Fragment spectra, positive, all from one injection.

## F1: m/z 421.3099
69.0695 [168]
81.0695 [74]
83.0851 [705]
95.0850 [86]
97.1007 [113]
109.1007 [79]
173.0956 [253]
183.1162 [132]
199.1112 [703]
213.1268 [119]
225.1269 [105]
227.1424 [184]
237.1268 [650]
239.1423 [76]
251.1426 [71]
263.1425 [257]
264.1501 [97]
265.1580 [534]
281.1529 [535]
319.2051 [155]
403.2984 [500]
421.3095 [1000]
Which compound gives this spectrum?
Ion formula C29H41O2+; adduct and structure open. Estimated probability 0.94. Retention 10.9 min.
Peak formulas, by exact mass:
- m/z 69.0695 C5H9+
- m/z 81.0695 C6H9+
- m/z 83.0851 C6H11+
- m/z 95.0850 C7H11+
- m/z 97.1007 C7H13+
- m/z 109.1007 C8H13+
- m/z 173.0956 C12H13O+
- m/z 183.1162 C14H15+
- m/z 199.1112 C14H15O+
- m/z 213.1268 C15H17O+
- m/z 225.1269 C16H17O+
- m/z 227.1424 C16H19O+
- m/z 237.1268 C17H17O+
- m/z 239.1423 C17H19O+
- m/z 251.1426 C18H19O+
- m/z 263.1425 C19H19O+
- m/z 264.1501 C19H20O+•
- m/z 265.1580 C19H21O+
- m/z 281.1529 C19H21O2+
- m/z 319.2051 C23H27O+
- m/z 403.2984 C29H39O+ (loss of H2O)
- m/z 421.3095 precursor

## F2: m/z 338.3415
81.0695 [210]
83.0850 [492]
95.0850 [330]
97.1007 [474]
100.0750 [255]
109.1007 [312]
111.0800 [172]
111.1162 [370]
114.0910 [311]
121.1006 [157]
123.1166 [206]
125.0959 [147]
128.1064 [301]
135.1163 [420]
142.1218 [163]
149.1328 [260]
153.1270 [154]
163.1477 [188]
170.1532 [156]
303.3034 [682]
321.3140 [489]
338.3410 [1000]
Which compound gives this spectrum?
Ion C22H44NO+, likely [M+H]+ of C22H43NO; structure open. Likely class: Fatty Acyls. Estimated probability 0.98. Retention 11.0 min.
Peak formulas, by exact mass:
- m/z 81.0695 C6H9+
- m/z 83.0850 C6H11+
- m/z 95.0850 C7H11+
- m/z 97.1007 C7H13+
- m/z 100.0750 C5H10NO+
- m/z 109.1007 C8H13+
- m/z 111.0800 C7H11O+
- m/z 111.1162 C8H15+
- m/z 114.0910 C6H12NO+
- m/z 121.1006 C9H13+
- m/z 123.1166 C9H15+
- m/z 125.0959 C8H13O+
- m/z 128.1064 C7H14NO+
- m/z 135.1163 C10H15+
- m/z 142.1218 C8H16NO+
- m/z 149.1328 C11H17+
- m/z 153.1270 C10H17O+
- m/z 163.1477 C12H19+
- m/z 170.1532 C10H20NO+
- m/z 303.3034 C22H39+ (loss of H2O + NH3)
- m/z 321.3140 C22H41O+ (loss of NH3)
- m/z 338.3410 precursor

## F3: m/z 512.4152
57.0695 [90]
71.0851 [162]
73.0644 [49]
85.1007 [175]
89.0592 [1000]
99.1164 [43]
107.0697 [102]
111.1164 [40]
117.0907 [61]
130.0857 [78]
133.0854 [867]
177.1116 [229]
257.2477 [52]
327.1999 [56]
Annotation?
Ion formula C26H58NO8+; adduct and structure open. Likely class: Organooxygen compounds. Estimated probability 0.99. Retention 11.3 min.
Peak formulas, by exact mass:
- m/z 57.0695 C4H9+
- m/z 71.0851 C5H11+
- m/z 73.0644 C4H9O+
- m/z 85.1007 C6H13+
- m/z 89.0592 C4H9O2+
- m/z 99.1164 C7H15+
- m/z 107.0697 C4H11O3+
- m/z 111.1164 C8H15+
- m/z 117.0907 C6H13O2+
- m/z 133.0854 C6H13O3+
- m/z 177.1116 C8H17O4+
- m/z 327.1999 C14H31O8+

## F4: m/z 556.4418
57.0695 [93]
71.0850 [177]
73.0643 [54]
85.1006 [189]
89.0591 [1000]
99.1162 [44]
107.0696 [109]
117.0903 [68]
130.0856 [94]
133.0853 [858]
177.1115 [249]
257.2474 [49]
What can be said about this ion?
Ion formula C28H62NO9+; adduct and structure open. Likely class: Organooxygen compounds. Estimated probability 1.00. Retention 11.3 min.
Peak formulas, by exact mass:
- m/z 57.0695 C4H9+
- m/z 71.0850 C5H11+
- m/z 73.0643 C4H9O+
- m/z 85.1006 C6H13+
- m/z 89.0591 C4H9O2+
- m/z 99.1162 C7H15+
- m/z 107.0696 C4H11O3+
- m/z 117.0903 C6H13O2+
- m/z 133.0853 C6H13O3+
- m/z 177.1115 C8H17O4+
- m/z 257.2474 C16H33O2+

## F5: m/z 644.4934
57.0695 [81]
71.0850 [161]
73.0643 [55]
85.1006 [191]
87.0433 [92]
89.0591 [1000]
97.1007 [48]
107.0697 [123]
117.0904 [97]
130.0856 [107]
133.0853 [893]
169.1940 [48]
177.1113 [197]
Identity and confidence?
Ion C32H70NO11+, likely [M+NH4]+ of C32H66O11; structure open. Likely class: Organooxygen compounds. Estimated probability 0.97. Retention 11.4 min.
Possible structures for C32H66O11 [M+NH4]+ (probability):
- CCCCCCCCCCCCOCCOCCOCCOCCOCCOCCOCCOCCOCCOCCO 53%
- other 47%
Peak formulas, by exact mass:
- m/z 57.0695 C4H9+
- m/z 71.0850 C5H11+
- m/z 73.0643 C4H9O+
- m/z 85.1006 C6H13+
- m/z 87.0433 C4H7O2+
- m/z 89.0591 C4H9O2+
- m/z 97.1007 C7H13+
- m/z 107.0697 C4H11O3+
- m/z 117.0904 C6H13O2+
- m/z 133.0853 C6H13O3+
- m/z 169.1940 C12H25+
- m/z 177.1113 C8H17O4+

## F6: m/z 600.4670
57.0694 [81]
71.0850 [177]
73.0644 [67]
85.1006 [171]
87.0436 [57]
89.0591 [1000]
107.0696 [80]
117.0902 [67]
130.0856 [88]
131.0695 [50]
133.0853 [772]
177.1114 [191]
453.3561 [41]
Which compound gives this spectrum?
Ion formula C30H66NO10+; adduct and structure open. Likely class: Organooxygen compounds. Estimated probability 1.00. Retention 11.4 min.
Peak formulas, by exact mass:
- m/z 57.0694 C4H9+
- m/z 71.0850 C5H11+
- m/z 73.0644 C4H9O+
- m/z 85.1006 C6H13+
- m/z 87.0436 C4H7O2+
- m/z 89.0591 C4H9O2+
- m/z 107.0696 C4H11O3+
- m/z 117.0902 C6H13O2+
- m/z 131.0695 C6H11O3+
- m/z 133.0853 C6H13O3+
- m/z 177.1114 C8H17O4+
- m/z 453.3561 C27H49O5+

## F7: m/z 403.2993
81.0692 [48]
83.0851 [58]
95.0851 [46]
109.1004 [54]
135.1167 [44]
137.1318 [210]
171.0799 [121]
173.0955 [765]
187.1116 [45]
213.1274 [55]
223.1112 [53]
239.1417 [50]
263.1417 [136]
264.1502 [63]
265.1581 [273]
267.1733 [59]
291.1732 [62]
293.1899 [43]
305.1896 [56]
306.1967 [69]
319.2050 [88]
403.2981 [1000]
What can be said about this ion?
Level 4: C29H39O+. Retention 11.7 min.
Peak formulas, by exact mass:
- m/z 81.0692 C6H9+
- m/z 83.0851 C6H11+
- m/z 95.0851 C7H11+
- m/z 109.1004 C8H13+
- m/z 135.1167 C10H15+
- m/z 137.1318 C10H17+
- m/z 171.0799 C12H11O+
- m/z 173.0955 C12H13O+
- m/z 187.1116 C13H15O+
- m/z 213.1274 C15H17O+
- m/z 223.1112 C16H15O+
- m/z 239.1417 C17H19O+
- m/z 263.1417 C19H19O+
- m/z 265.1581 C19H21O+
- m/z 267.1733 C19H23O+
- m/z 291.1732 C21H23O+
- m/z 305.1896 C22H25O+ (loss of C7H14)
- m/z 319.2050 C23H27O+ (loss of C6H12)
- m/z 403.2981 precursor

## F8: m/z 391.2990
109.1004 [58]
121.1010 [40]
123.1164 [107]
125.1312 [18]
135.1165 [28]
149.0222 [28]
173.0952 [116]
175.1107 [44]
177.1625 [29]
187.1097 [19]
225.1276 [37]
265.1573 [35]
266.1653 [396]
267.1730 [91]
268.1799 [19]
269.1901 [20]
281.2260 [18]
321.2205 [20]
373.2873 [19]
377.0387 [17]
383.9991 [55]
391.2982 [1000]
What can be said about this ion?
Best ion formula, uncertain: C28H39O+. Estimated probability 0.84. Retention 11.8 min.
Peak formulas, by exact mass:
- m/z 109.1004 C8H13+
- m/z 121.1010 C9H13+
- m/z 123.1164 C9H15+
- m/z 125.1312 C9H17+
- m/z 135.1165 C10H15+
- m/z 173.0952 C12H13O+
- m/z 175.1107 C12H15O+
- m/z 177.1625 C13H21+
- m/z 265.1573 C19H21O+
- m/z 266.1653 C19H22O+•
- m/z 267.1730 C19H23O+
- m/z 281.2260 C21H29+
- m/z 321.2205 C23H29O+ (loss of C5H10)
- m/z 373.2873 C28H37+ (loss of H2O)
- m/z 391.2982 precursor

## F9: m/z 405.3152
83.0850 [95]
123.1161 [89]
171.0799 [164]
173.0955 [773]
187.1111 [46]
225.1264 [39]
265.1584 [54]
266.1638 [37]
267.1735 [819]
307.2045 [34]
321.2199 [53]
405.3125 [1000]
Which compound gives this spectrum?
Best ion formula, uncertain: C29H41O+. Likely class: Steroids and steroid derivatives. Estimated probability 0.71. Retention 12.3 min.
Peak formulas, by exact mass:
- m/z 83.0850 C6H11+
- m/z 123.1161 C9H15+
- m/z 171.0799 C12H11O+
- m/z 173.0955 C12H13O+
- m/z 187.1111 C13H15O+
- m/z 225.1264 C16H17O+
- m/z 265.1584 C19H21O+
- m/z 267.1735 C19H23O+
- m/z 307.2045 C22H27O+ (loss of C7H14)
- m/z 321.2199 C23H29O+ (loss of C6H12)
- m/z 405.3125 precursor

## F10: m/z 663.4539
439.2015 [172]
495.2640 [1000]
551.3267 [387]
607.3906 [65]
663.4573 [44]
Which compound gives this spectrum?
Neutral formula C42H63O4P ([M+H]+); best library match Tris(2,4-di-tert-butylphenyl)phosphate, SMILES CC(C)(C)c1ccc(OP(=O)(Oc2ccc(C(C)(C)C)cc2C(C)(C)C)Oc2ccc(C(C)(C)C)cc2C(C)(C)C)c(C(C)(C)C)c1. Compound class: Organic acids and derivatives / Organic phosphoric acids and derivatives. Retention 12.3 min.
Peak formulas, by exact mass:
- m/z 439.2015 C26H32O4P+
- m/z 495.2640 C30H40O4P+
- m/z 551.3267 C34H48O4P+
- m/z 663.4573 precursor

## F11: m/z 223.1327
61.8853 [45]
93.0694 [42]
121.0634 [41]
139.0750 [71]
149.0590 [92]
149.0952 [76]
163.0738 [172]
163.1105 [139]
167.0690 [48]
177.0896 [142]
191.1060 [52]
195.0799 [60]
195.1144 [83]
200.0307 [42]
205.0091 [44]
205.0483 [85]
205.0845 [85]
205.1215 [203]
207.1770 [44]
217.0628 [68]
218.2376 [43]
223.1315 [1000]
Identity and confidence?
Ion formula C13H19O3+; adduct and structure open. Estimated probability 0.99. Retention 15.1 min.
Peak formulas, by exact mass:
- m/z 93.0694 C7H9+
- m/z 121.0634 C8H9O+
- m/z 139.0750 C8H11O2+ (loss of C5H8O)
- m/z 149.0590 C9H9O2+ (loss of C4H10O)
- m/z 149.0952 C10H13O+ (loss of C3H6O2)
- m/z 163.0738 C10H11O2+ (loss of C3H8O)
- m/z 163.1105 C11H15O+ (loss of C2H4O2)
- m/z 167.0690 C9H11O3+ (loss of C4H8)
- m/z 177.0896 C11H13O2+ (loss of C2H6O)
- m/z 191.1060 C12H15O2+ (loss of CH4O)
- m/z 205.1215 C13H17O2+ (loss of H2O)
- m/z 223.1315 precursor

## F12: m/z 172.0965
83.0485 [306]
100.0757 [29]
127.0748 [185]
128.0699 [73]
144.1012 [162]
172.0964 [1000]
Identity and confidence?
Best ion formula, uncertain: C8H14NO3+. Estimated probability 0.85. Retention 15.1 min.
Peak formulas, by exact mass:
- m/z 83.0485 C5H7O+ (loss of C3H7NO2)
- m/z 100.0757 C5H10NO+ (loss of C3H4O2)
- m/z 127.0748 C7H11O2+ (loss of CH3NO)
- m/z 128.0699 C6H10NO2+ (loss of C2H4O)
- m/z 144.1012 C7H14NO2+ (loss of CO)
- m/z 172.0964 precursor

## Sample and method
Source given for the study: environmental samples
Acquired on: LTQ Orbitrap Elite
Study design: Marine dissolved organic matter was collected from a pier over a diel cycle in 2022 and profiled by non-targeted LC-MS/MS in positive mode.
Material: seawater dissolved organic matter
Extract: PPL solid-phase extraction
Setting: coastal pier, diel sampling
Method: positive mode DDA LC-MS/MS, LTQ Orbitrap Elite
Title: Scripps Diel Pier Study 2022 DOM Positive Mode
MassIVE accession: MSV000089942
